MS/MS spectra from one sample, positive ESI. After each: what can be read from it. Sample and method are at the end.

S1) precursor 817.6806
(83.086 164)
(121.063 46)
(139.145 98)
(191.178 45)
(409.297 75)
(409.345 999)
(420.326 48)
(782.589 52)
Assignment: Ion formula C58H89O2+; adduct and structure open. Estimated probability 0.93. Retention 10.2 min.
Peak assignments: 409.345: C29H45O+; 191.178: C14H23+; 83.086: C6H11+

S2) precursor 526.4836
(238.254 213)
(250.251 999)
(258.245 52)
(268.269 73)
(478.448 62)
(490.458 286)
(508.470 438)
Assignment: Ion formula C32H64NO4+; adduct and structure open. Estimated probability 1.00. Retention 10.4 min.
Peak assignments: 508.470: C32H62NO3+ (loss of H2O); 258.245: C15H32NO2+; 250.251: C17H32N+; 238.254: C16H32N+

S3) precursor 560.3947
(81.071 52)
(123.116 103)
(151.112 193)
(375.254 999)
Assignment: triacylglycerol; TG 30:6; C33H50O6; [M+NH4]+. Retention 9.6 min.
Peak assignments: 375.254: C23H35O4+; 151.112: C10H15O+; 123.116: C9H15+; 81.071: C6H9+

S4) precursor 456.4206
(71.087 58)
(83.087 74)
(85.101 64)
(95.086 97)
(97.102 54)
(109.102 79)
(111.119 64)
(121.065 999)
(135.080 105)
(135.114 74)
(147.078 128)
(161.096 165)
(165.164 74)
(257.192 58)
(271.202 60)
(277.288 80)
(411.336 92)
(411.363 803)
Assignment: Ion formula C31H54NO+; adduct and structure open. Estimated probability 0.97. Retention 10.4 min.
Peak assignments: 411.363: C29H47O+ (loss of C2H7N); 277.288: C20H37+; 257.192: C18H25O+; 165.164: C12H21+; 161.096: C11H13O+; 135.080: C9H11O+; 121.065: C8H9O+; 109.102: C8H13+; 97.102: C7H13+; 95.086: C7H11+; 85.101: C6H13+; 71.087: C5H11+

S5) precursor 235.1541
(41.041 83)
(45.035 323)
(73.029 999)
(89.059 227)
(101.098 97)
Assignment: C11H23O5+; most likely C11H22O5 as [M+H]+. No structure assigned. Estimated probability 0.99. Retention 10.6 min.
Peak assignments: 73.029: C3H5O2+
Chance of each structure for C11H22O5 [M+H]+: 2-[2-(2-butoxyethoxy)ethoxy]ethyl formate, CCCCOCCOCCOCCOC=O 0.20; none of these 0.80

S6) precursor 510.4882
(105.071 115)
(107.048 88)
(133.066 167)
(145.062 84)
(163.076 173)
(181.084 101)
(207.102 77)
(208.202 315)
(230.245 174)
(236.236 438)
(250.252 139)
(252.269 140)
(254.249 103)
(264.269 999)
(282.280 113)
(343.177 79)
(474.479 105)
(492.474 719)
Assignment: [M+H]+ of Cer 32:1;O2, C32H63NO3 (rule-based lipid annotation). Retention 10.8 min.
Peak assignments: 492.474: C32H62NO2+ (loss of H2O); 282.280: C18H36NO+; 264.269: C18H34N+; 254.249: C16H32NO+; 252.269: C17H34N+; 250.252: C17H32N+; 236.236: C16H30N+; 133.066: C9H9O+; 107.048: C7H7O+

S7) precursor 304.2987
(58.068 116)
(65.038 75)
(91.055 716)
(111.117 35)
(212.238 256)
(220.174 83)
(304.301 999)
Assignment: [M]+ of C21H38N: Benzododecinium, CCCCCCCCCCCC[N+](C)(C)Cc1ccccc1, or an isomer much like it. Likely class: Benzene and substituted derivatives. Estimated probability 0.94. Retention 10.7 min.
Peak assignments: 304.301: C21H38N+ precursor; 212.238: C14H30N+ (loss of C7H8); 111.117: C8H15+; 91.055: C7H7+; 65.038: C5H5+
Chance of each structure for C21H38N [M]+: Benzododecinium, CCCCCCCCCCCC[N+](C)(C)Cc1ccccc1 0.48; none of these 0.52

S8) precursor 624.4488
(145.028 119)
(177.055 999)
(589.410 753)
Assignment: C35H62NO8+; most likely C35H58O8 as [M+NH4]+. No structure assigned. Likely class: Cinnamic acids and derivatives. Estimated probability 0.99. Retention 9.2 min.
Peak assignments: 589.410: C35H57O7+ (loss of H2O + NH3); 177.055: C10H9O3+; 145.028: C9H5O2+
Chance of each structure for C35H58O8 [M+NH4]+: COc1cc(C=CC(=O)OCC(O)COC(=O)CCCCCCCCCCCCCCCCCCCCCO)ccc1O (in silico) 0.11; COc1cc(C=CC(=O)OCCCCCCCCCCCCCCCCCCCCCC(=O)OCC(O)CO)ccc1O (in silico) 0.05; none of these 0.84

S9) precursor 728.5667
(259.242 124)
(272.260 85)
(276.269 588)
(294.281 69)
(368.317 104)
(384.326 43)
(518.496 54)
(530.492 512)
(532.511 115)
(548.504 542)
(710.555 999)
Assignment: C41H78NO9+; most likely C41H77NO9 as [M+H]+. No structure assigned. Likely class: Sphingolipids. Estimated probability 0.95. Retention 10.7 min.
Peak assignments: 710.555: C41H76NO8+ (loss of H2O); 548.504: C35H66NO3+; 532.511: C35H66NO2+; 530.492: C35H64NO2+; 518.496: C34H64NO2+; 384.326: C26H42NO+; 368.317: C22H42NO3+; 294.281: C19H36NO+; 276.269: C19H34N+; 272.260: C16H34NO2+; 259.242: C19H31+

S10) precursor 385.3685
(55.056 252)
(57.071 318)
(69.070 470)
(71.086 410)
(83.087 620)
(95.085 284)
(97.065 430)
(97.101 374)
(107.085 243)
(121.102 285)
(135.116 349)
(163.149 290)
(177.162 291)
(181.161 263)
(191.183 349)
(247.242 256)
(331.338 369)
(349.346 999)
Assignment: C24H49O3+; most likely C24H48O3 as [M+H]+. No structure assigned. Likely class: Fatty Acyls. Estimated probability 0.97. Retention 9.5 min.
Peak assignments: 349.346: C24H45O+ (loss of 2 H2O); 331.338: C24H43+ (loss of 3 H2O); 163.149: C12H19+; 107.085: C8H11+; 97.101: C7H13+; 97.065: C6H9O+; 95.085: C7H11+; 71.086: C5H11+; 69.070: C5H9+; 57.071: C4H9+
Chance of each structure for C24H48O3 [M+H]+: 24-hydroxytetracosanoate, O=C(O)CCCCCCCCCCCCCCCCCCCCCCCO 0.28; 15-hydroxytetracosanoic acid, CCCCCCCCCC(O)CCCCCCCCCCCCCC(=O)O 0.03; none of these 0.69

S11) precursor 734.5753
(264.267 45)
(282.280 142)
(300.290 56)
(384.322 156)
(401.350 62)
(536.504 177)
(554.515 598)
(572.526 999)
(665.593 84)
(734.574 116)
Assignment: C40H80NO10+; most likely C40H79NO10 as [M+H]+. No structure assigned. Likely class: Sphingolipids. Estimated probability 0.96. Retention 10.7 min.
Peak assignments: 734.574: C40H80NO10+ precursor; 572.526: C34H70NO5+; 554.515: C34H68NO4+; 536.504: C34H66NO3+; 300.290: C18H38NO2+; 282.280: C18H36NO+

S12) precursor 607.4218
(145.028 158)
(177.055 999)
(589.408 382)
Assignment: C35H59O8+; most likely C35H58O8 as [M+H]+. No structure assigned. Likely class: Cinnamic acids and derivatives. Estimated probability 1.00. Retention 9.2 min.
Peak assignments: 589.408: C35H57O7+ (loss of H2O); 177.055: C10H9O3+; 145.028: C9H5O2+
Chance of each structure for C35H58O8 [M+H]+: COc1cc(C=CC(=O)OCC(O)COC(=O)CCCCCCCCCCCCCCCCCCCCCO)ccc1O (in silico) 0.13; COc1cc(C=CC(=O)OCCCCCCCCCCCCCCCCCCCCCC(=O)OCC(O)CO)ccc1O (in silico) 0.09; none of these 0.78

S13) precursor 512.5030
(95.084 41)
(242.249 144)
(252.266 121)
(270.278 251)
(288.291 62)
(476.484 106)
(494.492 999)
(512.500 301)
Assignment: C32H66NO3+; most likely C32H65NO3 as [M+H]+. No structure assigned. Estimated probability 0.99. Retention 10.8 min.
Peak assignments: 512.500: C32H66NO3+ precursor; 494.492: C32H64NO2+ (loss of H2O); 476.484: C32H62NO+ (loss of 2 H2O); 288.291: C17H38NO2+; 270.278: C17H36NO+; 242.249: C15H32NO+

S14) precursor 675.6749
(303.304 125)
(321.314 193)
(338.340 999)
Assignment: Ion formula C44H87N2O2+; adduct and structure open. Estimated probability 0.98. Retention 9.8 min.
Peak assignments: 338.340: C22H44NO+; 321.314: C22H41O+; 303.304: C22H39+

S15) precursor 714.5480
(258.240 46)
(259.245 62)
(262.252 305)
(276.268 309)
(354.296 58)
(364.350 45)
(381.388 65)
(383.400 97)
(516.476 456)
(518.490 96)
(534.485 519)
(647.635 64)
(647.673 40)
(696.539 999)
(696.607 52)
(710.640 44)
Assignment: C40H76NO9+; most likely C40H75NO9 as [M+H]+. No structure assigned. Likely class: Sphingolipids. Estimated probability 0.97. Retention 10.5 min.
Peak assignments: 696.539: C40H74NO8+ (loss of H2O); 534.485: C34H64NO3+; 518.490: C34H64NO2+; 516.476: C34H62NO2+; 276.268: C19H34N+; 262.252: C18H32N+

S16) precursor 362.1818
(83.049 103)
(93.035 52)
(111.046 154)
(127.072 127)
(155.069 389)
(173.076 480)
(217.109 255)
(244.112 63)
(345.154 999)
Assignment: Ion formula C16H28NO8+; adduct and structure open. Likely class: Carboxylic acids and derivatives. Estimated probability 0.99. Retention 10.7 min.
Peak assignments: 345.154: C16H25O8+ (loss of NH3); 217.109: C13H15NO2+•; 155.069: C8H11O3+; 83.049: C5H7O+

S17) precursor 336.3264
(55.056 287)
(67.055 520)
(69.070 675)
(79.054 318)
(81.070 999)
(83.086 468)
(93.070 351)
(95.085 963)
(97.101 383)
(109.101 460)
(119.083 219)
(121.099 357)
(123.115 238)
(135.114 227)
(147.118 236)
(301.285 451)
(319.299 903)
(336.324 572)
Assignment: Ion formula C22H42NO+; adduct and structure open. Estimated probability 0.99. Retention 9.4 min.
Peak assignments: 336.324: C22H42NO+ precursor; 319.299: C22H39O+ (loss of NH3); 147.118: C11H15+; 109.101: C8H13+; 97.101: C7H13+; 95.085: C7H11+; 93.070: C7H9+; 83.086: C6H11+; 81.070: C6H9+; 79.054: C6H7+; 69.070: C5H9+

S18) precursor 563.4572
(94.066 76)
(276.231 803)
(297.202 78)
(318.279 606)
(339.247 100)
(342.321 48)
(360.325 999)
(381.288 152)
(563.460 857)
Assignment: C37H59N2O2+; most likely C37H58N2O2 as [M+H]+. No structure assigned. Likely class: Benzene and substituted derivatives. Estimated probability 0.97. Retention 10.6 min.
Peak assignments: 563.460: C37H59N2O2+ precursor; 381.288: C25H37N2O+; 360.325: C24H42NO+; 318.279: C21H36NO+; 276.231: C18H30NO+
Chance of each structure for C37H58N2O2 [M+H]+: CCCCCCCCCCCC(=O)N(C(=O)Nc1c(C(C)C)cccc1C(C)C)c1c(C(C)C)cccc1C(C)C (in silico) 0.15; none of these 0.85

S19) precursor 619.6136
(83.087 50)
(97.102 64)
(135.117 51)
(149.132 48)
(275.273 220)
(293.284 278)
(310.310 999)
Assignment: Ion formula C40H79N2O2+; adduct and structure open. Estimated probability 0.93. Retention 9.3 min.
Peak assignments: 310.310: C20H40NO+; 293.284: C20H37O+; 275.273: C20H35+; 149.132: C11H17+; 135.117: C10H15+; 97.102: C7H13+; 83.087: C6H11+

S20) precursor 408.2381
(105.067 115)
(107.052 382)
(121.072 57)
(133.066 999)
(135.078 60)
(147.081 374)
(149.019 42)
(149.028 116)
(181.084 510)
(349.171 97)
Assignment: Ion formula C22H34NO6+; adduct and structure open. Another ion of the same compound would help confirm this. Estimated probability 0.91. Retention 10.7 min.
Peak assignments: 147.081: C10H11O+; 133.066: C9H9O+

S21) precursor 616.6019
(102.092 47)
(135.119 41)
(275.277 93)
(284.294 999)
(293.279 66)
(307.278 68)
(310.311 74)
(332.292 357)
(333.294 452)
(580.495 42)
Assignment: Unassigned. Retention 9.4 min.

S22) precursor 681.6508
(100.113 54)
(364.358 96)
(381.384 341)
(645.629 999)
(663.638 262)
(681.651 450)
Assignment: Ion formula C42H85N2O4+; adduct and structure open. Likely class: Fatty Acyls. Estimated probability 0.98. Retention 9.6 min.
Peak assignments: 681.651: C42H85N2O4+ precursor; 663.638: C42H83N2O3+ (loss of H2O); 645.629: C42H81N2O2+ (loss of 2 H2O); 381.384: C24H49N2O+; 364.358: C24H46NO+; 100.113: C6H14N+

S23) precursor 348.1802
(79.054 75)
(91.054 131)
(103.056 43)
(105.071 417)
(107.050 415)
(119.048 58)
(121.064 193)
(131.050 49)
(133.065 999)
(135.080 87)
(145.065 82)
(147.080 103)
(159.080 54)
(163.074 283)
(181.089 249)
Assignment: Ion formula C19H26NO5+; adduct and structure open. Estimated probability 1.00. Retention 9.9 min.
Peak assignments: 181.089: C13H11N+•; 159.080: C11H11O+; 147.080: C10H11O+; 145.065: C10H9O+; 135.080: C9H11O+; 133.065: C9H9O+; 131.050: C9H7O+; 121.064: C8H9O+; 107.050: C7H7O+; 105.071: C8H9+; 91.054: C7H7+; 79.054: C6H7+

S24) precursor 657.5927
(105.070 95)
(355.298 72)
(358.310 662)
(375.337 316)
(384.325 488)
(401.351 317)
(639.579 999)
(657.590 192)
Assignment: Best ion formula, uncertain: C42H77N2O3+. Likely class: Fatty Acyls. Estimated probability 0.85. Retention 10.1 min.
Peak assignments: 657.590: C42H77N2O3+ precursor; 639.579: C42H75N2O2+ (loss of H2O); 401.351: C26H45N2O+; 384.325: C26H42NO+; 375.337: C24H43N2O+; 358.310: C24H40NO+; 105.070: C8H9+

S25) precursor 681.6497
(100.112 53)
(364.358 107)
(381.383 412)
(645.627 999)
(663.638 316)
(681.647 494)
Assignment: C42H85N2O4+; most likely C42H84N2O4 as [M+H]+. No structure assigned. Likely class: Fatty Acyls. Estimated probability 0.98. Retention 10.6 min.
Peak assignments: 681.647: C42H85N2O4+ precursor; 663.638: C42H83N2O3+ (loss of H2O); 645.627: C42H81N2O2+ (loss of 2 H2O); 381.383: C24H49N2O+; 364.358: C24H46NO+; 100.112: C6H14N+
Chance of each structure for C42H84N2O4 [M+H]+: CCCCCCC(O)CCCCCCCCCCC(=O)NCCCCCCNC(=O)CCCCCCCCCCC(O)CCCCCC 0.46; CCCCCCCCC(O)CCCCCCCCC(=O)NCCCCCCNC(=O)CCCCCCCCC(O)CCCCCCCC 0.05; none of these 0.49

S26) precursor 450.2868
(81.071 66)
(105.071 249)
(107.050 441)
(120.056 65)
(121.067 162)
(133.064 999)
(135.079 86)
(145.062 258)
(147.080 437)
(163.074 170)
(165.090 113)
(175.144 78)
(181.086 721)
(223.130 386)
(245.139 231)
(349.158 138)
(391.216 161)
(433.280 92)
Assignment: C25H40NO6+; most likely C25H36O6 as [M+NH4]+. No structure assigned. Likely class: Benzene and substituted derivatives. Estimated probability 0.97. Retention 9.1 min.
Peak assignments: 245.139: C12H21O5+; 181.086: C10H13O3+; 147.080: C10H11O+; 133.064: C9H9O+; 107.050: C7H7O+; 105.071: C8H9+

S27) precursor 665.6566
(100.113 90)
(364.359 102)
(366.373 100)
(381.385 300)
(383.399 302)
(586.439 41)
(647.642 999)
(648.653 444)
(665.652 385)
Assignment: C42H85N2O3+; most likely C42H84N2O3 as [M+H]+. No structure assigned. Likely class: Fatty Acyls. Estimated probability 0.95. Retention 10.5 min.
Peak assignments: 665.652: C42H85N2O3+ precursor; 647.642: C42H83N2O2+ (loss of H2O); 383.399: C24H51N2O+; 381.385: C24H49N2O+; 366.373: C24H48NO+; 364.359: C24H46NO+; 100.113: C6H14N+
Chance of each structure for C42H84N2O3 [M+H]+: CCCCCCCCCCCCCCCCCC(=O)NCCCCCCNC(=O)CCCCCCCCCCC(O)CCCCCC (in silico) 0.19; none of these 0.81

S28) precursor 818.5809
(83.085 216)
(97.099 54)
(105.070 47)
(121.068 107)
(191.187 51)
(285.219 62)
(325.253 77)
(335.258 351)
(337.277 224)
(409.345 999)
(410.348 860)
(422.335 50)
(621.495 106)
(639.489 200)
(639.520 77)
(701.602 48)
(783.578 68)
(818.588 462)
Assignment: No annotation. Retention 10.2 min.

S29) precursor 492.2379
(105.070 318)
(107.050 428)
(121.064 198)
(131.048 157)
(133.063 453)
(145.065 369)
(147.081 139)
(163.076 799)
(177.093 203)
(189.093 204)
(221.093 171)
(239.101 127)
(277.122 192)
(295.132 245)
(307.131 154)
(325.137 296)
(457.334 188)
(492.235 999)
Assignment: C29H34NO6+; most likely C29H30O6 as [M+NH4]+. No structure assigned. Estimated probability 0.91. Retention 9.5 min.
Peak assignments: 492.235: C29H34NO6+ precursor; 307.131: C20H19O3+; 295.132: C19H19O3+; 277.122: C19H17O2+; 163.076: C10H11O2+; 147.081: C10H11O+; 145.065: C10H9O+; 121.064: C8H9O+; 107.050: C7H7O+; 105.070: C8H9+
Chance of each structure for C29H30O6 [M+NH4]+: c1ccc(OCC2CO2)c(Cc2cccc(Cc3ccccc3OCC3CO3)c2OCC2CO2)c1 0.09; CC(c1ccc(OCC2CO2)cc1)(c1ccc(OCC2CO2)cc1)c1ccc(OCC2CO2)cc1 0.06; c1cc(OCC2CO2)ccc1Cc1ccc(Cc2ccc(OCC3CO3)cc2)c(OCC2CO2)c1 0.04; none of these 0.81

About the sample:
Acquired on: TripleTOF 5600
Run type: pooled QC
Method: positive mode, TripleTOF 5600
Study: Nitrogen deposition soil samples
